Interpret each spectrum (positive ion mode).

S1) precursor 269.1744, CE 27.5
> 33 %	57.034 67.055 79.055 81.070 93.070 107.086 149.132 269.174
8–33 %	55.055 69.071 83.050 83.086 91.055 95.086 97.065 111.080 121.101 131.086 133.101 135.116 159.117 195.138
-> Composition C15H25O4+; not identified further.
Annotated peaks: 269.174 = precursor | 195.138 = C12H19O2+ loss of C3H6O2 | 159.117 = C12H15+ | 149.132 = C11H17+ | 135.116 = C10H15+ | 133.101 = C10H13+ | 131.086 = C10H11+ | 121.101 = C9H13+ | 111.080 = C7H11O+ | 107.086 = C8H11+ | 97.065 = C6H9O+ | 95.086 = C7H11+ | 93.070 = C7H9+ | 91.055 = C7H7+ | 83.086 = C6H11+ | 83.050 = C5H7O+ | 81.070 = C6H9+ | 79.055 = C6H7+ | 69.071 = C5H9+ | 67.055 = C5H7+ | 57.034 = C3H5O+ | 55.055 = C4H7+

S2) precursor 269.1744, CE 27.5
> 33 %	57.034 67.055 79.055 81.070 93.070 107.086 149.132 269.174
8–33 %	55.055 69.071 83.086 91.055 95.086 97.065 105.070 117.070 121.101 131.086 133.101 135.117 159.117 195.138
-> Composition C15H25O4+; not identified further.
Annotated peaks: 269.174 = precursor | 195.138 = C12H19O2+ loss of C3H6O2 | 159.117 = C12H15+ | 149.132 = C11H17+ | 135.117 = C10H15+ | 133.101 = C10H13+ | 131.086 = C10H11+ | 121.101 = C9H13+ | 117.070 = C9H9+ | 107.086 = C8H11+ | 105.070 = C8H9+ | 97.065 = C6H9O+ | 95.086 = C7H11+ | 93.070 = C7H9+ | 91.055 = C7H7+ | 83.086 = C6H11+ | 81.070 = C6H9+ | 79.055 = C6H7+ | 69.071 = C5H9+ | 67.055 = C5H7+ | 57.034 = C3H5O+ | 55.055 = C4H7+

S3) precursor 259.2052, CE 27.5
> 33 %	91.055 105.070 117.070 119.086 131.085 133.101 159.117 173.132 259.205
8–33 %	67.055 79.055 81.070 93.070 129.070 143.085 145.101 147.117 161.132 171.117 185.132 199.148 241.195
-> Composition C18H27O+; not identified further.
Annotated peaks: 259.205 = precursor | 241.195 = C18H25+ loss of H2O | 199.148 = C15H19+ loss of C3H8O | 185.132 = C14H17+ loss of C4H10O | 173.132 = C13H17+ loss of C5H10O | 171.117 = C13H15+ loss of C5H12O | 161.132 = C12H17+ loss of C6H10O | 159.117 = C12H15+ | 147.117 = C11H15+ | 145.101 = C11H13+ | 143.085 = C11H11+ | 133.101 = C10H13+ | 131.085 = C10H11+ | 129.070 = C10H9+ | 119.086 = C9H11+ | 117.070 = C9H9+ | 105.070 = C8H9+ | 93.070 = C7H9+ | 91.055 = C7H7+ | 81.070 = C6H9+ | 79.055 = C6H7+ | 67.055 = C5H7+

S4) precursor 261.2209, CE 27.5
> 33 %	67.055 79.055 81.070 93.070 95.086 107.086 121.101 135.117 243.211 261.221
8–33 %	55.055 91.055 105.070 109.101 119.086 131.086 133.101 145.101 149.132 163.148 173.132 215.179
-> Composition C18H29O+; not identified further.
Annotated peaks: 261.221 = precursor | 243.211 = C18H27+ loss of H2O | 215.179 = C16H23+ loss of C2H6O | 173.132 = C13H17+ loss of C5H12O | 163.148 = C12H19+ loss of C6H10O | 149.132 = C11H17+ | 145.101 = C11H13+ | 135.117 = C10H15+ | 133.101 = C10H13+ | 131.086 = C10H11+ | 121.101 = C9H13+ | 119.086 = C9H11+ | 109.101 = C8H13+ | 107.086 = C8H11+ | 105.070 = C8H9+ | 95.086 = C7H11+ | 93.070 = C7H9+ | 91.055 = C7H7+ | 81.070 = C6H9+ | 79.055 = C6H7+ | 67.055 = C5H7+ | 55.055 = C4H7+

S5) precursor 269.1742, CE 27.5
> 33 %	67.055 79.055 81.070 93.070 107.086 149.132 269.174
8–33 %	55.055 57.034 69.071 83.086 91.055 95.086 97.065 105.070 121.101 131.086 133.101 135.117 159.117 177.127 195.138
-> Composition C15H25O4+; not identified further.
Annotated peaks: 269.174 = precursor | 195.138 = C12H19O2+ loss of C3H6O2 | 177.127 = C12H17O+ loss of C3H8O3 | 159.117 = C12H15+ | 149.132 = C11H17+ | 135.117 = C10H15+ | 133.101 = C10H13+ | 131.086 = C10H11+ | 121.101 = C9H13+ | 107.086 = C8H11+ | 105.070 = C8H9+ | 97.065 = C6H9O+ | 95.086 = C7H11+ | 93.070 = C7H9+ | 91.055 = C7H7+ | 83.086 = C6H11+ | 81.070 = C6H9+ | 79.055 = C6H7+ | 69.071 = C5H9+ | 67.055 = C5H7+ | 57.034 = C3H5O+ | 55.055 = C4H7+

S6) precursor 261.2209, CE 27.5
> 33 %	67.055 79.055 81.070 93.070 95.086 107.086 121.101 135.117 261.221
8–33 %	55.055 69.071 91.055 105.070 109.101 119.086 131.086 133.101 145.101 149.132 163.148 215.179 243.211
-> Composition C18H29O+; not identified further.
Annotated peaks: 261.221 = precursor | 243.211 = C18H27+ loss of H2O | 215.179 = C16H23+ loss of C2H6O | 163.148 = C12H19+ loss of C6H10O | 149.132 = C11H17+ | 145.101 = C11H13+ | 135.117 = C10H15+ | 133.101 = C10H13+ | 131.086 = C10H11+ | 121.101 = C9H13+ | 119.086 = C9H11+ | 109.101 = C8H13+ | 107.086 = C8H11+ | 105.070 = C8H9+ | 95.086 = C7H11+ | 93.070 = C7H9+ | 91.055 = C7H7+ | 81.070 = C6H9+ | 79.055 = C6H7+ | 69.071 = C5H9+ | 67.055 = C5H7+ | 55.055 = C4H7+

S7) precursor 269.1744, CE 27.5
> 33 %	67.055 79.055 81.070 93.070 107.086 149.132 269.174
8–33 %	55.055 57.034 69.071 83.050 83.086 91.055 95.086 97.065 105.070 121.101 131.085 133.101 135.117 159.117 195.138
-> Composition C15H25O4+; not identified further.
Annotated peaks: 269.174 = precursor | 195.138 = C12H19O2+ loss of C3H6O2 | 159.117 = C12H15+ | 149.132 = C11H17+ | 135.117 = C10H15+ | 133.101 = C10H13+ | 131.085 = C10H11+ | 121.101 = C9H13+ | 107.086 = C8H11+ | 105.070 = C8H9+ | 97.065 = C6H9O+ | 95.086 = C7H11+ | 93.070 = C7H9+ | 91.055 = C7H7+ | 83.086 = C6H11+ | 83.050 = C5H7O+ | 81.070 = C6H9+ | 79.055 = C6H7+ | 69.071 = C5H9+ | 67.055 = C5H7+ | 57.034 = C3H5O+ | 55.055 = C4H7+

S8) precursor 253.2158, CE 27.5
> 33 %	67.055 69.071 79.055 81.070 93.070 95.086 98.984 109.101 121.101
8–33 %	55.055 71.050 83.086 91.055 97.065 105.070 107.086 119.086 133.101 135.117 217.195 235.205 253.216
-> Composition C16H29O2+; not identified further.
Annotated peaks: 253.216 = precursor | 235.205 = C16H27O+ loss of H2O | 217.195 = C16H25+ loss of 2 H2O | 135.117 = C10H15+ | 133.101 = C10H13+ | 121.101 = C9H13+ | 119.086 = C9H11+ | 109.101 = C8H13+ | 107.086 = C8H11+ | 105.070 = C8H9+ | 97.065 = C6H9O+ | 95.086 = C7H11+ | 93.070 = C7H9+ | 91.055 = C7H7+ | 83.086 = C6H11+ | 81.070 = C6H9+ | 79.055 = C6H7+ | 71.050 = C4H7O+ | 69.071 = C5H9+ | 67.055 = C5H7+ | 55.055 = C4H7+

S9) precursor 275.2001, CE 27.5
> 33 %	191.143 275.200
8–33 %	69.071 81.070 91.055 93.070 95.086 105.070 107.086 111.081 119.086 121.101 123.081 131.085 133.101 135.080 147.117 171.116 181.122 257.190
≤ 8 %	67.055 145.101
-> Composition C18H27O2+; not identified further.
Ranked candidates for C18H26O2 [M+H]+: CC(=O)C=CC=C(C)C=CC12OC1(C)CCCC2(C)C 0.36 | CC(=O)CCC=C(C)C=CC1=C(C)C(=O)CCC1(C)C 0.17 | CC(=O)CCC=C(C)C=CC1C(C)=CC(=O)CC1(C)C 0.04 | CC(=O)C=CC1(C)C(C)CCC2(C)C(C)=CC(=O)CC21 0.04 | none of these 0.39
Annotated peaks: 275.200 = precursor | 257.190 = C18H25O+ loss of H2O | 191.143 = C13H19O+ loss of C5H8O | 181.122 = C11H17O2+ loss of C7H10 | 171.116 = C13H15+ | 147.117 = C11H15+ | 145.101 = C11H13+ | 135.080 = C9H11O+ | 133.101 = C10H13+ | 131.085 = C10H11+ | 123.081 = C8H11O+ | 121.101 = C9H13+ | 119.086 = C9H11+ | 111.081 = C7H11O+ | 107.086 = C8H11+ | 105.070 = C8H9+ | 95.086 = C7H11+ | 93.070 = C7H9+ | 91.055 = C7H7+ | 81.070 = C6H9+ | 69.071 = C5H9+ | 67.055 = C5H7+

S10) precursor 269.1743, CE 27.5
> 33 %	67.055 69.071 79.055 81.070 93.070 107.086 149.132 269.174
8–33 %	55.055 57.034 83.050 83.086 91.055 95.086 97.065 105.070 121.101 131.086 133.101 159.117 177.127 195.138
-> Composition C15H25O4+; not identified further.
Annotated peaks: 269.174 = precursor | 195.138 = C12H19O2+ loss of C3H6O2 | 177.127 = C12H17O+ loss of C3H8O3 | 159.117 = C12H15+ | 149.132 = C11H17+ | 133.101 = C10H13+ | 131.086 = C10H11+ | 121.101 = C9H13+ | 107.086 = C8H11+ | 105.070 = C8H9+ | 97.065 = C6H9O+ | 95.086 = C7H11+ | 93.070 = C7H9+ | 91.055 = C7H7+ | 83.086 = C6H11+ | 83.050 = C5H7O+ | 81.070 = C6H9+ | 79.055 = C6H7+ | 69.071 = C5H9+ | 67.055 = C5H7+ | 57.034 = C3H5O+ | 55.055 = C4H7+

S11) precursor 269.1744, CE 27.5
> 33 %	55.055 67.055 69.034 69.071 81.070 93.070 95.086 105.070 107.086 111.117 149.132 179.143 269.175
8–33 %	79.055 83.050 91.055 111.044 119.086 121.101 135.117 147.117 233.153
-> Composition C15H25O4+; not identified further.
Annotated peaks: 269.175 = precursor | 233.153 = C15H21O2+ loss of 2 H2O | 179.143 = C12H19O+ loss of C3H6O3 | 149.132 = C11H17+ | 147.117 = C11H15+ | 135.117 = C10H15+ | 121.101 = C9H13+ | 119.086 = C9H11+ | 111.117 = C8H15+ | 111.044 = C6H7O2+ | 107.086 = C8H11+ | 105.070 = C8H9+ | 95.086 = C7H11+ | 93.070 = C7H9+ | 91.055 = C7H7+ | 83.050 = C5H7O+ | 81.070 = C6H9+ | 79.055 = C6H7+ | 69.071 = C5H9+ | 69.034 = C4H5O+ | 67.055 = C5H7+ | 55.055 = C4H7+

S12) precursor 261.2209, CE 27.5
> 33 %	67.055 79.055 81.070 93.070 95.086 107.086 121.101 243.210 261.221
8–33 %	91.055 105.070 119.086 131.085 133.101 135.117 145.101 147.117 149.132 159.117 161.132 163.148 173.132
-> Composition C18H29O+; not identified further.
Annotated peaks: 261.221 = precursor | 243.210 = C18H27+ loss of H2O | 173.132 = C13H17+ loss of C5H12O | 163.148 = C12H19+ loss of C6H10O | 161.132 = C12H17+ | 159.117 = C12H15+ | 149.132 = C11H17+ | 147.117 = C11H15+ | 145.101 = C11H13+ | 135.117 = C10H15+ | 133.101 = C10H13+ | 131.085 = C10H11+ | 121.101 = C9H13+ | 119.086 = C9H11+ | 107.086 = C8H11+ | 105.070 = C8H9+ | 95.086 = C7H11+ | 93.070 = C7H9+ | 91.055 = C7H7+ | 81.070 = C6H9+ | 79.055 = C6H7+ | 67.055 = C5H7+

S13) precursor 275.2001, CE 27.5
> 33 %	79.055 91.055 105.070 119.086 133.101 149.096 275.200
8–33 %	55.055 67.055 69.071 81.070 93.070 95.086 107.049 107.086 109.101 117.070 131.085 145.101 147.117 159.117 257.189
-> Composition C18H27O2+; not identified further. Likely class: Fatty Acyls.
Annotated peaks: 275.200 = precursor | 257.189 = C18H25O+ loss of H2O | 159.117 = C12H15+ | 149.096 = C10H13O+ | 147.117 = C11H15+ | 145.101 = C11H13+ | 133.101 = C10H13+ | 131.085 = C10H11+ | 119.086 = C9H11+ | 117.070 = C9H9+ | 109.101 = C8H13+ | 107.086 = C8H11+ | 107.049 = C7H7O+ | 105.070 = C8H9+ | 95.086 = C7H11+ | 93.070 = C7H9+ | 91.055 = C7H7+ | 81.070 = C6H9+ | 79.055 = C6H7+ | 69.071 = C5H9+ | 67.055 = C5H7+ | 55.055 = C4H7+

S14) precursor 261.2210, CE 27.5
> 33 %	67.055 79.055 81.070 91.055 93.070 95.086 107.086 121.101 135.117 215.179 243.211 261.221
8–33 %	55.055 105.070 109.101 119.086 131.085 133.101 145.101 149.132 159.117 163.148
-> Composition C18H29O+; not identified further.
Annotated peaks: 261.221 = precursor | 243.211 = C18H27+ loss of H2O | 215.179 = C16H23+ loss of C2H6O | 163.148 = C12H19+ loss of C6H10O | 159.117 = C12H15+ | 149.132 = C11H17+ | 145.101 = C11H13+ | 135.117 = C10H15+ | 133.101 = C10H13+ | 131.085 = C10H11+ | 121.101 = C9H13+ | 119.086 = C9H11+ | 109.101 = C8H13+ | 107.086 = C8H11+ | 105.070 = C8H9+ | 95.086 = C7H11+ | 93.070 = C7H9+ | 91.055 = C7H7+ | 81.070 = C6H9+ | 79.055 = C6H7+ | 67.055 = C5H7+ | 55.055 = C4H7+

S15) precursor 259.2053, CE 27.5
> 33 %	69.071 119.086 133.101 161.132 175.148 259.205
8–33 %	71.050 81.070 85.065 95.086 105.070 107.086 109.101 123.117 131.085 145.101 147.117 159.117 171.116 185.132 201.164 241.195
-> Composition C18H27O+; not identified further. Likely class: Prenol lipids.
Annotated peaks: 259.205 = precursor | 241.195 = C18H25+ loss of H2O | 201.164 = C15H21+ loss of C3H6O | 175.148 = C13H19+ loss of C5H8O | 171.116 = C13H15+ loss of C5H12O | 161.132 = C12H17+ loss of C6H10O | 159.117 = C12H15+ | 147.117 = C11H15+ | 145.101 = C11H13+ | 133.101 = C10H13+ | 131.085 = C10H11+ | 123.117 = C9H15+ | 119.086 = C9H11+ | 109.101 = C8H13+ | 107.086 = C8H11+ | 105.070 = C8H9+ | 95.086 = C7H11+ | 85.065 = C5H9O+ | 81.070 = C6H9+ | 71.050 = C4H7O+ | 69.071 = C5H9+

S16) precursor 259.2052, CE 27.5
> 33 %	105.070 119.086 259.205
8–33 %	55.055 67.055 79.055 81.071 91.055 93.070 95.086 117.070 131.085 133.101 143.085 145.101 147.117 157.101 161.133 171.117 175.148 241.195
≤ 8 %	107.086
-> Composition C18H27O+; not identified further.
Annotated peaks: 259.205 = precursor | 241.195 = C18H25+ loss of H2O | 175.148 = C13H19+ loss of C5H8O | 171.117 = C13H15+ loss of C5H12O | 161.133 = C12H17+ loss of C6H10O | 157.101 = C12H13+ | 147.117 = C11H15+ | 145.101 = C11H13+ | 143.085 = C11H11+ | 133.101 = C10H13+ | 131.085 = C10H11+ | 119.086 = C9H11+ | 117.070 = C9H9+ | 107.086 = C8H11+ | 105.070 = C8H9+ | 95.086 = C7H11+ | 93.070 = C7H9+ | 91.055 = C7H7+ | 81.071 = C6H9+ | 79.055 = C6H7+ | 67.055 = C5H7+ | 55.055 = C4H7+

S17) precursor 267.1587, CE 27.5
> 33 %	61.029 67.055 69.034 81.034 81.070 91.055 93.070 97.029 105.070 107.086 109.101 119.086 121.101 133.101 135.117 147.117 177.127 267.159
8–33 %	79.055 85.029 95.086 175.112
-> Composition C15H23O4+; not identified further.
Annotated peaks: 267.159 = precursor | 177.127 = C12H17O+ loss of C3H6O3 | 175.112 = C12H15O+ loss of C3H8O3 | 147.117 = C11H15+ | 135.117 = C10H15+ | 133.101 = C10H13+ | 121.101 = C9H13+ | 119.086 = C9H11+ | 109.101 = C8H13+ | 107.086 = C8H11+ | 105.070 = C8H9+ | 97.029 = C5H5O2+ | 95.086 = C7H11+ | 93.070 = C7H9+ | 91.055 = C7H7+ | 85.029 = C4H5O2+ | 81.070 = C6H9+ | 81.034 = C5H5O+ | 79.055 = C6H7+ | 69.034 = C4H5O+ | 67.055 = C5H7+ | 61.029 = C2H5O2+

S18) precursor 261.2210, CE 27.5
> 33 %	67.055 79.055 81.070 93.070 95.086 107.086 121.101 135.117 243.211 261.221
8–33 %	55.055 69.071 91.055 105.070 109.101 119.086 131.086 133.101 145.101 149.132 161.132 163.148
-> Composition C18H29O+; not identified further.
Annotated peaks: 261.221 = precursor | 243.211 = C18H27+ loss of H2O | 163.148 = C12H19+ loss of C6H10O | 161.132 = C12H17+ | 149.132 = C11H17+ | 145.101 = C11H13+ | 135.117 = C10H15+ | 133.101 = C10H13+ | 131.086 = C10H11+ | 121.101 = C9H13+ | 119.086 = C9H11+ | 109.101 = C8H13+ | 107.086 = C8H11+ | 105.070 = C8H9+ | 95.086 = C7H11+ | 93.070 = C7H9+ | 91.055 = C7H7+ | 81.070 = C6H9+ | 79.055 = C6H7+ | 69.071 = C5H9+ | 67.055 = C5H7+ | 55.055 = C4H7+

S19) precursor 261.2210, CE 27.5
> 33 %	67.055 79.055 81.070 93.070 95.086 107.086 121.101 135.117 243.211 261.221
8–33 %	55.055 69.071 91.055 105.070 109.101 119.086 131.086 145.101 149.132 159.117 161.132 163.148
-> Composition C18H29O+; not identified further.
Annotated peaks: 261.221 = precursor | 243.211 = C18H27+ loss of H2O | 163.148 = C12H19+ loss of C6H10O | 161.132 = C12H17+ | 159.117 = C12H15+ | 149.132 = C11H17+ | 145.101 = C11H13+ | 135.117 = C10H15+ | 131.086 = C10H11+ | 121.101 = C9H13+ | 119.086 = C9H11+ | 109.101 = C8H13+ | 107.086 = C8H11+ | 105.070 = C8H9+ | 95.086 = C7H11+ | 93.070 = C7H9+ | 91.055 = C7H7+ | 81.070 = C6H9+ | 79.055 = C6H7+ | 69.071 = C5H9+ | 67.055 = C5H7+ | 55.055 = C4H7+

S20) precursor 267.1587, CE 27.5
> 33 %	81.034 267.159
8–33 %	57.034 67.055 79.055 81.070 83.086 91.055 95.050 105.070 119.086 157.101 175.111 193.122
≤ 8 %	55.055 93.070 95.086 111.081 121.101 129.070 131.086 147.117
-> Composition C15H23O4+; not identified further.
Annotated peaks: 267.159 = precursor | 193.122 = C12H17O2+ loss of C3H6O2 | 175.111 = C12H15O+ loss of C3H8O3 | 157.101 = C12H13+ | 147.117 = C11H15+ | 131.086 = C10H11+ | 129.070 = C10H9+ | 121.101 = C9H13+ | 119.086 = C9H11+ | 111.081 = C7H11O+ | 105.070 = C8H9+ | 95.086 = C7H11+ | 95.050 = C6H7O+ | 93.070 = C7H9+ | 91.055 = C7H7+ | 83.086 = C6H11+ | 81.070 = C6H9+ | 81.034 = C5H5O+ | 79.055 = C6H7+ | 67.055 = C5H7+ | 57.034 = C3H5O+ | 55.055 = C4H7+

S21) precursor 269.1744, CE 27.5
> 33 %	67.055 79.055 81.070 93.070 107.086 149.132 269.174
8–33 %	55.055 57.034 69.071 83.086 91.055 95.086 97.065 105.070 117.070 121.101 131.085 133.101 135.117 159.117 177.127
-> Composition C15H25O4+; not identified further.
Annotated peaks: 269.174 = precursor | 177.127 = C12H17O+ loss of C3H8O3 | 159.117 = C12H15+ | 149.132 = C11H17+ | 135.117 = C10H15+ | 133.101 = C10H13+ | 131.085 = C10H11+ | 121.101 = C9H13+ | 117.070 = C9H9+ | 107.086 = C8H11+ | 105.070 = C8H9+ | 97.065 = C6H9O+ | 95.086 = C7H11+ | 93.070 = C7H9+ | 91.055 = C7H7+ | 83.086 = C6H11+ | 81.070 = C6H9+ | 79.055 = C6H7+ | 69.071 = C5H9+ | 67.055 = C5H7+ | 57.034 = C3H5O+ | 55.055 = C4H7+

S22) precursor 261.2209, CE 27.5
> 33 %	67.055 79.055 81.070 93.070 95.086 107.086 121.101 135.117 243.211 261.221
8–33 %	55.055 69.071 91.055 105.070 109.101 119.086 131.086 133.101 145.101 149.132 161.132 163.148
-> Composition C18H29O+; not identified further.
Annotated peaks: 261.221 = precursor | 243.211 = C18H27+ loss of H2O | 163.148 = C12H19+ loss of C6H10O | 161.132 = C12H17+ | 149.132 = C11H17+ | 145.101 = C11H13+ | 135.117 = C10H15+ | 133.101 = C10H13+ | 131.086 = C10H11+ | 121.101 = C9H13+ | 119.086 = C9H11+ | 109.101 = C8H13+ | 107.086 = C8H11+ | 105.070 = C8H9+ | 95.086 = C7H11+ | 93.070 = C7H9+ | 91.055 = C7H7+ | 81.070 = C6H9+ | 79.055 = C6H7+ | 69.071 = C5H9+ | 67.055 = C5H7+ | 55.055 = C4H7+

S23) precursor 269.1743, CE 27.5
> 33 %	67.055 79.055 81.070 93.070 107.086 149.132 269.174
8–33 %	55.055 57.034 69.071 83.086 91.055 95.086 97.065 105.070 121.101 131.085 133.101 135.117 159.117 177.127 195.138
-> Composition C15H25O4+; not identified further.
Annotated peaks: 269.174 = precursor | 195.138 = C12H19O2+ loss of C3H6O2 | 177.127 = C12H17O+ loss of C3H8O3 | 159.117 = C12H15+ | 149.132 = C11H17+ | 135.117 = C10H15+ | 133.101 = C10H13+ | 131.085 = C10H11+ | 121.101 = C9H13+ | 107.086 = C8H11+ | 105.070 = C8H9+ | 97.065 = C6H9O+ | 95.086 = C7H11+ | 93.070 = C7H9+ | 91.055 = C7H7+ | 83.086 = C6H11+ | 81.070 = C6H9+ | 79.055 = C6H7+ | 69.071 = C5H9+ | 67.055 = C5H7+ | 57.034 = C3H5O+ | 55.055 = C4H7+

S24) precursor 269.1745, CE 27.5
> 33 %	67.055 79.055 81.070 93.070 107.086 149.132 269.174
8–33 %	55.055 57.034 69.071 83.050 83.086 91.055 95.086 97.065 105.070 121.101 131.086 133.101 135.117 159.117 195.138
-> Composition C15H25O4+; not identified further.
Annotated peaks: 269.174 = precursor | 195.138 = C12H19O2+ loss of C3H6O2 | 159.117 = C12H15+ | 149.132 = C11H17+ | 135.117 = C10H15+ | 133.101 = C10H13+ | 131.086 = C10H11+ | 121.101 = C9H13+ | 107.086 = C8H11+ | 105.070 = C8H9+ | 97.065 = C6H9O+ | 95.086 = C7H11+ | 93.070 = C7H9+ | 91.055 = C7H7+ | 83.086 = C6H11+ | 83.050 = C5H7O+ | 81.070 = C6H9+ | 79.055 = C6H7+ | 69.071 = C5H9+ | 67.055 = C5H7+ | 57.034 = C3H5O+ | 55.055 = C4H7+

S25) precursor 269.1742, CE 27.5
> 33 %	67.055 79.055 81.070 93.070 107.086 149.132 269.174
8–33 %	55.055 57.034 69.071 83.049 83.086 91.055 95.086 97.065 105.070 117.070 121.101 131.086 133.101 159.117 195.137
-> Composition C15H25O4+; not identified further.
Annotated peaks: 269.174 = precursor | 195.137 = C12H19O2+ loss of C3H6O2 | 159.117 = C12H15+ | 149.132 = C11H17+ | 133.101 = C10H13+ | 131.086 = C10H11+ | 121.101 = C9H13+ | 117.070 = C9H9+ | 107.086 = C8H11+ | 105.070 = C8H9+ | 97.065 = C6H9O+ | 95.086 = C7H11+ | 93.070 = C7H9+ | 91.055 = C7H7+ | 83.086 = C6H11+ | 83.049 = C5H7O+ | 81.070 = C6H9+ | 79.055 = C6H7+ | 69.071 = C5H9+ | 67.055 = C5H7+ | 57.034 = C3H5O+ | 55.055 = C4H7+

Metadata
Study organism: Catalpa ovata
Acquired on: Q Exactive
Data set: Reference metabolome of Catalpa ovata, several tissues, redundant spectra removed
